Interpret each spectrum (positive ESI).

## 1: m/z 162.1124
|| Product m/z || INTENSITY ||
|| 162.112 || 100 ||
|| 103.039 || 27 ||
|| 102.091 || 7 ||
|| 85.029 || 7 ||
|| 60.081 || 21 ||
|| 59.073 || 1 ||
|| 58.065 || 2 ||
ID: The ion is C7H16NO3+. RT = 19 s.
Peaks: 58.065: C3H8N+; 60.081: C3H10N+; 85.029: C4H5O2+; 102.091: C5H12NO+; 103.039: C4H7O3+; 162.112: C7H16NO3+ (precursor)

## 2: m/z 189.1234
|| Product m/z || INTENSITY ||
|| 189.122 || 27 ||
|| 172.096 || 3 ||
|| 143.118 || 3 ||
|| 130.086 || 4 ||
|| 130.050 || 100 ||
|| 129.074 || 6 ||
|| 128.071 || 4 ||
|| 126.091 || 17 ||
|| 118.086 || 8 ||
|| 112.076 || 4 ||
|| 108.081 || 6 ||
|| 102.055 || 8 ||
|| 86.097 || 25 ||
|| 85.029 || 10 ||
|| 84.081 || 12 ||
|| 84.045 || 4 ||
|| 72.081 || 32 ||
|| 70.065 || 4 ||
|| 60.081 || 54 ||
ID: The ion is C8H17N2O3+. RT = 23 s.
Peaks: 60.081: C3H10N+; 70.065: C4H8N+; 72.081: C4H10N+; 84.045: C4H6NO+; 84.081: C5H10N+; 85.029: C4H5O2+; 86.097: C5H12N+; 102.055: C4H8NO2+; 108.081: C7H10N+; 112.076: C6H10NO+; 118.086: C5H12NO2+; 126.091: C7H12NO+; 130.050: C5H8NO3+; 130.086: C6H12NO2+; 189.122: C8H17N2O3+ (precursor)

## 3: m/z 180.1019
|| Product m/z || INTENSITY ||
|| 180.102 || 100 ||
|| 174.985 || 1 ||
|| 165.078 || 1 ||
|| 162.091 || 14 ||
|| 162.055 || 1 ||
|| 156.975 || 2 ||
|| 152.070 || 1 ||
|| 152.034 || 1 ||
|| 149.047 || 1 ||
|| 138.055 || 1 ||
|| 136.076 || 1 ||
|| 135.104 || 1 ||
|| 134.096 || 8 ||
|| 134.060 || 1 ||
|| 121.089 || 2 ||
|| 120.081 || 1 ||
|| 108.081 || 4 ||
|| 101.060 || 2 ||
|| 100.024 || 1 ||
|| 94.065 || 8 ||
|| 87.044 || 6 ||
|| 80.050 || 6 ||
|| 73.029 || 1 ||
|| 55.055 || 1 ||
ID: The ion is C10H14NO2+. RT = 24 s.
Peaks: 55.055: C4H7+; 73.029: C3H5O2+; 80.050: C5H6N+; 87.044: C4H7O2+; 94.065: C6H8N+; 101.060: C5H9O2+; 108.081: C7H10N+; 120.081: C8H10N+; 134.060: C8H8NO+; 134.096: C9H12N+; 136.076: C8H10NO+; 138.055: C7H8NO2+; 152.070: C8H10NO2+; 162.091: C10H12NO+; 165.078: C9H11NO2+•; 180.102: C10H14NO2+ (precursor)

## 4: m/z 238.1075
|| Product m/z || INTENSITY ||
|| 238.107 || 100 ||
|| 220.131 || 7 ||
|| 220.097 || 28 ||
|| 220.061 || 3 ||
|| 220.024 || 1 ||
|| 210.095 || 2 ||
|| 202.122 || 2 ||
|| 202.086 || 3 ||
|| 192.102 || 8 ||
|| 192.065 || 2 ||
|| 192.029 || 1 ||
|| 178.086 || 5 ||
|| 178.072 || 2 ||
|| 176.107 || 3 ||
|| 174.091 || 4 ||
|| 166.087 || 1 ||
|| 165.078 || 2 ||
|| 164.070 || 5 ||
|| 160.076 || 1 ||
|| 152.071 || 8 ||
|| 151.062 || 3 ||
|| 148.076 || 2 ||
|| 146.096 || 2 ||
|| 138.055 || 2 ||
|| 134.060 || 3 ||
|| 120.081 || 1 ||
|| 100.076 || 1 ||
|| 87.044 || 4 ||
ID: The ion is C12H16NO4+. RT = 27 s.
Peaks: 87.044: C4H7O2+; 100.076: C5H10NO+; 120.081: C8H10N+; 134.060: C8H8NO+; 138.055: C7H8NO2+; 146.096: C10H12N+; 148.076: C9H10NO+; 152.071: C8H10NO2+; 160.076: C10H10NO+; 164.070: C9H10NO2+; 166.087: C9H12NO2+; 174.091: C11H12NO+; 176.107: C11H14NO+; 178.086: C10H12NO2+; 192.065: C10H10NO3+; 192.102: C11H14NO2+; 202.086: C12H12NO2+; 220.097: C12H14NO3+; 238.107: C12H16NO4+ (precursor)

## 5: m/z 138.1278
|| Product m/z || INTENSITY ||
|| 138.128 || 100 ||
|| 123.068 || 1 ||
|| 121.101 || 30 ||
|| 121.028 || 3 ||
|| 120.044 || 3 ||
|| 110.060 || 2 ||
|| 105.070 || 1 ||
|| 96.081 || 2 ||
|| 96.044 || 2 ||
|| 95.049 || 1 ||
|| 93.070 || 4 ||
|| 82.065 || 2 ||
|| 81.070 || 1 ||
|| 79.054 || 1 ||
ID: The ion is C9H16N+. RT = 30 s.
Peaks: 82.065: C5H8N+; 93.070: C7H9+; 96.081: C6H10N+; 138.128: C9H16N+ (precursor)

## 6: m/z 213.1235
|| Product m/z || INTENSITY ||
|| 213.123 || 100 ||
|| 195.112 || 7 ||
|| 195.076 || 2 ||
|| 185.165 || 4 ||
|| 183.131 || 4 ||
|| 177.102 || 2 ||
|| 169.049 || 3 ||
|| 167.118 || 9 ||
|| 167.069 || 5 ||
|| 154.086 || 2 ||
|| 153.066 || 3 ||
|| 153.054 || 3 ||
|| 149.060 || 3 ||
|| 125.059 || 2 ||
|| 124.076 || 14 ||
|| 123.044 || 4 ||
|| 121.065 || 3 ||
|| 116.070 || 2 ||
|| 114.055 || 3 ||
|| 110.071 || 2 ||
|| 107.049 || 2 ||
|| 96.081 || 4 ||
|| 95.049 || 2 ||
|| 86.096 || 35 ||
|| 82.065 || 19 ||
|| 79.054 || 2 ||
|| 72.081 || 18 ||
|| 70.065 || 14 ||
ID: The ion is C10H17N2O3+. RT = 30 s.
Peaks: 70.065: C4H8N+; 72.081: C4H10N+; 79.054: C6H7+; 82.065: C5H8N+; 86.096: C5H12N+; 95.049: C6H7O+; 96.081: C6H10N+; 107.049: C7H7O+; 114.055: C5H8NO2+; 116.070: C5H10NO2+; 121.065: C8H9O+; 123.044: C7H7O2+; 124.076: C7H10NO+; 125.059: C7H9O2+; 149.060: C9H9O2+; 153.054: C8H9O3+; 153.066: C7H9N2O2+; 154.086: C8H12NO2+; 167.069: C9H11O3+; 167.118: C9H15N2O+; 177.102: C10H13N2O+; 195.112: C10H15N2O2+; 213.123: C10H17N2O3+ (precursor)

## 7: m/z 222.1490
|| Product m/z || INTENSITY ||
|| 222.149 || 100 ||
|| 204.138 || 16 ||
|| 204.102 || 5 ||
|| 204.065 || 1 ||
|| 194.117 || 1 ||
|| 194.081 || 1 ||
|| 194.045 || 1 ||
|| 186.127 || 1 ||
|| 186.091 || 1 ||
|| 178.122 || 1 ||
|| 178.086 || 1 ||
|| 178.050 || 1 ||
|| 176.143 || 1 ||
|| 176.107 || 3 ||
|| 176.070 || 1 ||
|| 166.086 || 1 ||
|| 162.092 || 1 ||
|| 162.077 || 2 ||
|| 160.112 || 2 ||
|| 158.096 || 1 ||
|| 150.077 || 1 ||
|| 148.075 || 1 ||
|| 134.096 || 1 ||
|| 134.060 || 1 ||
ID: The ion is C13H20NO2+. RT = 33 s.
Peaks: 134.060: C8H8NO+; 148.075: C9H10NO+; 160.112: C11H14N+; 162.092: C10H12NO+; 166.086: C9H12NO2+; 176.107: C11H14NO+; 178.086: C10H12NO2+; 178.122: C11H16NO+; 186.127: C13H16N+; 194.117: C11H16NO2+; 204.138: C13H18NO+; 222.149: C13H20NO2+ (precursor)

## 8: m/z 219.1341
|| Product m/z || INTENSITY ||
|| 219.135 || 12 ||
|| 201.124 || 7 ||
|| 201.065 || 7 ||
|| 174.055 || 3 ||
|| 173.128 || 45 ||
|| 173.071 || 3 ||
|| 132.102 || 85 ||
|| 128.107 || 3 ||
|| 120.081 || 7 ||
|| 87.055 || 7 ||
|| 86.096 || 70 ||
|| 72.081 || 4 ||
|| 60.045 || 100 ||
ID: Putatively Serylleucine (C9H18N2O4, [M+H]+): OC(=O)C(CC(C)C)NC(=O)C(N)CO Isomers are not excluded. RT = 33 s.
Peaks: 60.045: C2H6NO+; 72.081: C4H10N+; 86.096: C5H12N+; 87.055: C3H7N2O+; 128.107: C7H14NO+; 132.102: C6H14NO2+; 201.124: C9H17N2O3+; 219.135: C9H19N2O4+ (precursor)

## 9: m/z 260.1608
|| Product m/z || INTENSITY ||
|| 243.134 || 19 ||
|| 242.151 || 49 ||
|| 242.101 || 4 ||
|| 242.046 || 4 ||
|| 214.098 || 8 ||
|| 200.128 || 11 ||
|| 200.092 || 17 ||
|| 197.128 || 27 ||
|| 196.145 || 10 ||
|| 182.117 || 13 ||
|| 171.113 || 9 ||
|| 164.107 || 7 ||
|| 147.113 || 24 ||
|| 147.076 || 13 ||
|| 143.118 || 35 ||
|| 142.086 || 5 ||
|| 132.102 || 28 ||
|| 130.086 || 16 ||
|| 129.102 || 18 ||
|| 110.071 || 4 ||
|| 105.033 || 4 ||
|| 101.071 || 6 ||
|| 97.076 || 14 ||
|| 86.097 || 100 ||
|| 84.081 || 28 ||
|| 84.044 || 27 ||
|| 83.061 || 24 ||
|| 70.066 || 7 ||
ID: Likely formula C11H21N3O4 ([M+H]+, ion C11H22N3O4+). Likely class: Carboxylic acids and derivatives. RT = 35 s.
Candidates for C11H21N3O4 [M+H]+, with the chance of each: Gln-Ile, CCC(C)C(NC(=O)C(N)CCC(N)=O)C(=O)O: 0.13; Gln-Leu, CC(C)CC(NC(=O)C(N)CCC(N)=O)C(=O)O: 0.04; something else: 0.83
Peaks: 70.066: C4H8N+; 83.061: C4H7N2+; 84.044: C4H6NO+; 84.081: C5H10N+; 86.097: C5H12N+; 97.076: C5H9N2+; 101.071: C4H9N2O+; 105.033: C7H5O+; 110.071: C5H8N3+; 129.102: C6H13N2O+; 130.086: C6H12NO2+; 132.102: C6H14NO2+; 142.086: C7H12NO2+; 143.118: C7H15N2O+; 147.076: C5H11N2O3+; 164.107: C10H14NO+; 171.113: C8H15N2O2+; 182.117: C10H16NO2+; 196.145: C10H18N3O+; 197.128: C10H17N2O2+; 200.092: C9H14NO4+; 200.128: C10H18NO3+; 243.134: C11H19N2O4+

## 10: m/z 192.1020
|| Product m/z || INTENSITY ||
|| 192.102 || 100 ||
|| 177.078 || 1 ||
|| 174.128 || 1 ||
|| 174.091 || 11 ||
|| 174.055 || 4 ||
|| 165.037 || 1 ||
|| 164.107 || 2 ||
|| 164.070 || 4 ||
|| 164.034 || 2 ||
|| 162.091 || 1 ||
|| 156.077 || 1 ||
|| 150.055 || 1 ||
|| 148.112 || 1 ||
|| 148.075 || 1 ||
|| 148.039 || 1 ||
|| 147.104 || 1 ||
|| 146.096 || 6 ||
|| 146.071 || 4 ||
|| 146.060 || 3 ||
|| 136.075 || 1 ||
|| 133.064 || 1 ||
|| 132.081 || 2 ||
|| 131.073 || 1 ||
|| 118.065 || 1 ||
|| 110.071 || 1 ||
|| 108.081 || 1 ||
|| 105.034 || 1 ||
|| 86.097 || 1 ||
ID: The ion is C11H14NO2+. RT = 35 s.
Peaks: 105.034: C7H5O+; 108.081: C7H10N+; 118.065: C8H8N+; 132.081: C9H10N+; 133.064: C9H9O+; 136.075: C8H10NO+; 146.060: C9H8NO+; 146.096: C10H12N+; 148.039: C8H6NO2+; 148.075: C9H10NO+; 148.112: C10H14N+; 150.055: C8H8NO2+; 162.091: C10H12NO+; 164.070: C9H10NO2+; 164.107: C10H14NO+; 174.091: C11H12NO+; 192.102: C11H14NO2+ (precursor)

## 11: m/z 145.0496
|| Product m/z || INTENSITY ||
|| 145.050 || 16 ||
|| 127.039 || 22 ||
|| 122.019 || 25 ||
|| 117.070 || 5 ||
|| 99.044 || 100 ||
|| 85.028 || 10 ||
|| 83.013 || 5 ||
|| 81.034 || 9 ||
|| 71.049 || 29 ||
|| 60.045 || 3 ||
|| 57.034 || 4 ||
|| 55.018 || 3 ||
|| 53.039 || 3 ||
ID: The ion is C6H9O4+. RT = 35 s.
Peaks: 71.049: C4H7O+; 81.034: C5H5O+; 83.013: C4H3O2+; 85.028: C4H5O2+; 99.044: C5H7O2+; 127.039: C6H7O3+; 145.050: C6H9O4+ (precursor)

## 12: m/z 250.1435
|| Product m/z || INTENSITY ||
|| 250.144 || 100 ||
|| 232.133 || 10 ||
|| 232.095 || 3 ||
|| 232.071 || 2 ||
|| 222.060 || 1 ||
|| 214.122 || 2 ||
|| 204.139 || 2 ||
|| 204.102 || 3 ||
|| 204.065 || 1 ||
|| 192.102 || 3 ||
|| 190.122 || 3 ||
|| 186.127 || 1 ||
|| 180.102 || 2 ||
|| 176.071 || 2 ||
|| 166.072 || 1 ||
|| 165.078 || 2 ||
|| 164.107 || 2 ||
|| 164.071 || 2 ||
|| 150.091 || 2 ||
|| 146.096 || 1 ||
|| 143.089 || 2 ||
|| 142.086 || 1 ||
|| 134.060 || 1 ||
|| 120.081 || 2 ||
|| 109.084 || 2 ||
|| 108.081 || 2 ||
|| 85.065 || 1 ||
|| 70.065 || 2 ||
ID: The ion is C14H20NO3+. RT = 36 s.
Peaks: 70.065: C4H8N+; 85.065: C5H9O+; 108.081: C7H10N+; 120.081: C8H10N+; 134.060: C8H8NO+; 142.086: C7H12NO2+; 146.096: C10H12N+; 150.091: C9H12NO+; 164.071: C9H10NO2+; 164.107: C10H14NO+; 165.078: C9H11NO2+•; 176.071: C10H10NO2+; 180.102: C10H14NO2+; 186.127: C13H16N+; 190.122: C12H16NO+; 192.102: C11H14NO2+; 204.102: C12H14NO2+; 204.139: C13H18NO+; 214.122: C14H16NO+; 232.133: C14H18NO2+; 250.144: C14H20NO3+ (precursor)

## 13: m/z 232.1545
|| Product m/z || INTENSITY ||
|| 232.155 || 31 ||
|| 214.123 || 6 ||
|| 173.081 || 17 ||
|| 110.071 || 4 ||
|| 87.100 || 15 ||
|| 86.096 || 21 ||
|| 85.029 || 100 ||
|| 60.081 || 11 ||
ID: [M+H]+ of CAR 4:0, C11H21NO4 (rule-based lipid annotation). RT = 36 s.
Peaks: 60.081: C3H10N+; 85.029: C4H5O2+; 86.096: C5H12N+; 173.081: C8H13O4+; 232.155: C11H22NO4+ (precursor)

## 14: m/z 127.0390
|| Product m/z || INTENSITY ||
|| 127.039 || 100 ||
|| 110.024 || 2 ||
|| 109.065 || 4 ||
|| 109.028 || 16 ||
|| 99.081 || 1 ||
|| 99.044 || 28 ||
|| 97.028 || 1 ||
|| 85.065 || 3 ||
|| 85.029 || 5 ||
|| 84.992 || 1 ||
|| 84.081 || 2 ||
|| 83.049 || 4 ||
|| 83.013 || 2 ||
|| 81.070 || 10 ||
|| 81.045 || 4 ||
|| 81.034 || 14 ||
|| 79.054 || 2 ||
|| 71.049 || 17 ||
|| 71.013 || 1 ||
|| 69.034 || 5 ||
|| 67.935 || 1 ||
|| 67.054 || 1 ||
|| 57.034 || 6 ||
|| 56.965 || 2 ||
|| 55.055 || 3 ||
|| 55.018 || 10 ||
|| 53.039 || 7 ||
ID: The ion is C6H7O3+. RT = 39 s.
Peaks: 53.039: C4H5+; 55.018: C3H3O+; 55.055: C4H7+; 57.034: C3H5O+; 69.034: C4H5O+; 71.013: C3H3O2+; 71.049: C4H7O+; 81.034: C5H5O+; 83.013: C4H3O2+; 83.049: C5H7O+; 85.029: C4H5O2+; 99.044: C5H7O2+; 109.028: C6H5O2+; 127.039: C6H7O3+ (precursor)

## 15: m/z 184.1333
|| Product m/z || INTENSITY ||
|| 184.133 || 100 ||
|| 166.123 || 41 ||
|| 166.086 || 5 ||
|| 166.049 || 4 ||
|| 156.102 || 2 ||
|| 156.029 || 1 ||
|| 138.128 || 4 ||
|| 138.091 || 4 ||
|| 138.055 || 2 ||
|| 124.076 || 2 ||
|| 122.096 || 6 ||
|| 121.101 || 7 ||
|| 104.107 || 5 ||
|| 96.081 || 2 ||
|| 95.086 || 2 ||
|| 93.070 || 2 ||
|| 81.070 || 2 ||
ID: The ion is C10H18NO2+. RT = 42 s.
Peaks: 81.070: C6H9+; 93.070: C7H9+; 95.086: C7H11+; 104.107: C5H14NO+; 122.096: C8H12N+; 124.076: C7H10NO+; 138.091: C8H12NO+; 138.128: C9H16N+; 156.102: C8H14NO2+; 166.123: C10H16NO+; 184.133: C10H18NO2+ (precursor)

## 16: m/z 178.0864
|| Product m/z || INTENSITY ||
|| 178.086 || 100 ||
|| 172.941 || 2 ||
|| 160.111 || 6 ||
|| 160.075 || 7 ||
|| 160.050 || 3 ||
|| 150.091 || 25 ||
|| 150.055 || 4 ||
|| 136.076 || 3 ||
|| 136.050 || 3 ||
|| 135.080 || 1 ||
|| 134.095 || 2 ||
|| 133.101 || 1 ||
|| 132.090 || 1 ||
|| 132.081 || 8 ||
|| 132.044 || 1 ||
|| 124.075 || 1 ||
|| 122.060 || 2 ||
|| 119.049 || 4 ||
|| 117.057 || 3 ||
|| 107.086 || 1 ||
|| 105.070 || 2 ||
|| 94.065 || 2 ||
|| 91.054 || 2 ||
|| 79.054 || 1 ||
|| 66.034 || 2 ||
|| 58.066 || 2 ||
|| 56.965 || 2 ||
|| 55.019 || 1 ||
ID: The ion is C10H12NO2+. RT = 42 s.
Peaks: 55.019: C3H3O+; 58.066: C3H8N+; 66.034: C4H4N+; 79.054: C6H7+; 91.054: C7H7+; 94.065: C6H8N+; 105.070: C8H9+; 107.086: C8H11+; 117.057: C8H7N+•; 119.049: C8H7O+; 122.060: C7H8NO+; 132.044: C8H6NO+; 132.081: C9H10N+; 135.080: C9H11O+; 136.076: C8H10NO+; 150.055: C8H8NO2+; 150.091: C9H12NO+; 160.075: C10H10NO+; 178.086: C10H12NO2+ (precursor)

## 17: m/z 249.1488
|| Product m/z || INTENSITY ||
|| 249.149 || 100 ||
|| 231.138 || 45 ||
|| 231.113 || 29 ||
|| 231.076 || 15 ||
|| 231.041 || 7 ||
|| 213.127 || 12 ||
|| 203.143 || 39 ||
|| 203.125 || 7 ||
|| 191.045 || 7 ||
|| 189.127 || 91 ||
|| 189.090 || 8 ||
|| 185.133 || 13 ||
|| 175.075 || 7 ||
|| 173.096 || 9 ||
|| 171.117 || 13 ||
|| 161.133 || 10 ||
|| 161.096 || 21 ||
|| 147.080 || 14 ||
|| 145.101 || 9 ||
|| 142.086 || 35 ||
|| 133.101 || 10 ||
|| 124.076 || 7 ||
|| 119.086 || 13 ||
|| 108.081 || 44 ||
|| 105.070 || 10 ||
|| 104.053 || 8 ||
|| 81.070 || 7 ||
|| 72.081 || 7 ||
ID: The ion is C15H21O3+. RT = 45 s.
Candidates for C15H20O3 [M+H]+, with the chance of each: Terrecyclic Acid, C=C1C(=O)CC2C3CCC(C(=O)O)C12CC3(C)C: 0.06; C=C1C(=O)CC2C3CCC(C(=O)O)C12C(C)(C)C3: 0.05; CC1(C)CC2CC2(C)C2=CC(=O)OC3(C)OC23C1: 0.04; something else: 0.85
Peaks: 81.070: C6H9+; 105.070: C8H9+; 119.086: C9H11+; 147.080: C10H11O+; 161.096: C11H13O+; 171.117: C13H15+; 173.096: C12H13O+; 175.075: C11H11O2+; 185.133: C14H17+; 189.090: C12H13O2+; 189.127: C13H17O+; 203.143: C14H19O+; 213.127: C15H17O+; 231.138: C15H19O2+; 249.149: C15H21O3+ (precursor)

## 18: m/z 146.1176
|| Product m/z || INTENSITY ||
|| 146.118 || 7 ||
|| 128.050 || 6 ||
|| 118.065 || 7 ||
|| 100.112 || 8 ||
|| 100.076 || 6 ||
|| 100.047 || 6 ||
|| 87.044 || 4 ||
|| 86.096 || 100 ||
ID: The ion is C7H16NO2+. Likely class: Carboxylic acids and derivatives. RT = 46 s.
Peaks: 86.096: C5H12N+; 100.076: C5H10NO+; 100.112: C6H14N+; 146.118: C7H16NO2+ (precursor)

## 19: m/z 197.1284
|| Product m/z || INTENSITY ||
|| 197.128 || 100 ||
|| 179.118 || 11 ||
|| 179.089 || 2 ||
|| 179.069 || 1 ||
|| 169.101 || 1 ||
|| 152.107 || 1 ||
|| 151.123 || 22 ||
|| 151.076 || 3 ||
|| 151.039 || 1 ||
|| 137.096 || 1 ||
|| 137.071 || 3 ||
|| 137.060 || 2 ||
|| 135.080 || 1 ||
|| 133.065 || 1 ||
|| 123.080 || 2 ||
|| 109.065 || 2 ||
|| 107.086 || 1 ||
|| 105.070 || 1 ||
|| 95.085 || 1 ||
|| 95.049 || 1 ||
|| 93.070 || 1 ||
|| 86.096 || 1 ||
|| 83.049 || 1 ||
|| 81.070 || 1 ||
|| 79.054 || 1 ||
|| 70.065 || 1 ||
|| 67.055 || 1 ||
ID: Likely formula C10H16N2O2 ([M+H]+, ion C10H17N2O2+). RT = 48 s.
Peaks: 70.065: C4H8N+; 95.049: C6H7O+; 95.085: C7H11+; 105.070: C8H9+; 107.086: C8H11+; 109.065: C7H9O+; 123.080: C8H11O+; 133.065: C9H9O+; 137.060: C8H9O2+; 137.071: C7H9N2O+; 151.076: C9H11O2+; 151.123: C9H15N2+; 152.107: C9H14NO+; 179.118: C10H15N2O+; 197.128: C10H17N2O2+ (precursor)

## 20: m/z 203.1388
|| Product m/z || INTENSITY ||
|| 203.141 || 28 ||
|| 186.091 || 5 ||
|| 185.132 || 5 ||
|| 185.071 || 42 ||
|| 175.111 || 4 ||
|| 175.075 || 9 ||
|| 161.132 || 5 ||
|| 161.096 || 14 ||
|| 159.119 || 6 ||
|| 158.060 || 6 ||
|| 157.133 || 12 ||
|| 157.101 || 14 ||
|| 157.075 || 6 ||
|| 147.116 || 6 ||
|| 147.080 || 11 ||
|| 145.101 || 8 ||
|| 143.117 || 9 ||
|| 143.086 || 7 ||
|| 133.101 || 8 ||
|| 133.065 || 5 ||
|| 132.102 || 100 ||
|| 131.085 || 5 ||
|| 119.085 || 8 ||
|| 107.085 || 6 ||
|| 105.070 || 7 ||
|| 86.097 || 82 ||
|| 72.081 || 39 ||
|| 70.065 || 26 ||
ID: Likely formula C9H18N2O3 ([M+H]+, ion C9H19N2O3+). RT = 48 s.
Candidates for C9H18N2O3 [M+H]+, with the chance of each: Ala-Ile, CCC(C)C(NC(=O)C(C)N)C(=O)O: 0.44; Ala-Leu, CC(C)CC(NC(=O)C(C)N)C(=O)O: 0.16; something else: 0.40
Peaks: 70.065: C4H8N+; 72.081: C4H10N+; 86.097: C5H12N+; 105.070: C8H9+; 107.085: C8H11+; 132.102: C6H14NO2+; 143.117: C7H15N2O+; 157.133: C8H17N2O+; 203.141: C9H19N2O3+ (precursor)

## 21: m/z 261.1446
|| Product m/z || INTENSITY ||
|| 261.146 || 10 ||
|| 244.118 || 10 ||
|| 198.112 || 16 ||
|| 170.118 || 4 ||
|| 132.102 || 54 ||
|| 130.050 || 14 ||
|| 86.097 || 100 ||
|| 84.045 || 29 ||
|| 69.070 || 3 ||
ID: Level 2: gamma-Glutamylleucine | C11H20N2O5 | [M+H]+ | CC(C)CC(N=C(O)CCC(N)C(=O)O)C(=O)O Isomers are not excluded. (Carboxylic acids and derivatives). RT = 50 s.
Peaks: 84.045: C4H6NO+; 86.097: C5H12N+; 130.050: C5H8NO3+; 132.102: C6H14NO2+; 170.118: C9H16NO2+; 198.112: C10H16NO3+; 244.118: C11H18NO5+; 261.146: C11H21N2O5+ (precursor)

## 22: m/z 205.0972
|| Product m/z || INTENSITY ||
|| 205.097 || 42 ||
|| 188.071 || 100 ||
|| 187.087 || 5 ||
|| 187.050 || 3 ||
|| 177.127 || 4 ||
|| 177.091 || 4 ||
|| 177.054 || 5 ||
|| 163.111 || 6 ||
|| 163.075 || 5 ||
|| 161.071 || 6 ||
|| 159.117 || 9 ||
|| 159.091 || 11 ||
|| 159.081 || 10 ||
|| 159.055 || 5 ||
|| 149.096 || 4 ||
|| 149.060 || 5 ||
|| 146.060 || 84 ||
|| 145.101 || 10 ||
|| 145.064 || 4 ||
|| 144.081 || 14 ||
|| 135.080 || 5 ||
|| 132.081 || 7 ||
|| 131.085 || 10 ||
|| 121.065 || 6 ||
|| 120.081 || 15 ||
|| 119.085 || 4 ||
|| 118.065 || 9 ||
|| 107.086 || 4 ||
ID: Likely formula C11H12N2O2 ([M+H]+, ion C11H13N2O2+). RT = 51 s.
Candidates for C11H12N2O2 [M+H]+, with the chance of each: Tryptophan, NC(Cc1c[nH]c2ccccc12)C(=O)O: 0.30; 2-(1H-indol-3-ylmethylamino)acetic acid, O=C(O)CNCc1c[nH]c2ccccc12: 0.30; something else: 0.40
Peaks: 118.065: C8H8N+; 119.085: C9H11+; 120.081: C8H10N+; 121.065: C8H9O+; 131.085: C10H11+; 132.081: C9H10N+; 135.080: C9H11O+; 144.081: C10H10N+; 146.060: C9H8NO+; 149.060: C9H9O2+; 159.055: C9H7N2O+; 159.091: C10H11N2+; 161.071: C9H9N2O+; 163.075: C10H11O2+; 187.087: C11H11N2O+; 188.071: C11H10NO2+; 205.097: C11H13N2O2+ (precursor)

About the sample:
Source given for the study: environmental samples
Instrument: Q Exactive
This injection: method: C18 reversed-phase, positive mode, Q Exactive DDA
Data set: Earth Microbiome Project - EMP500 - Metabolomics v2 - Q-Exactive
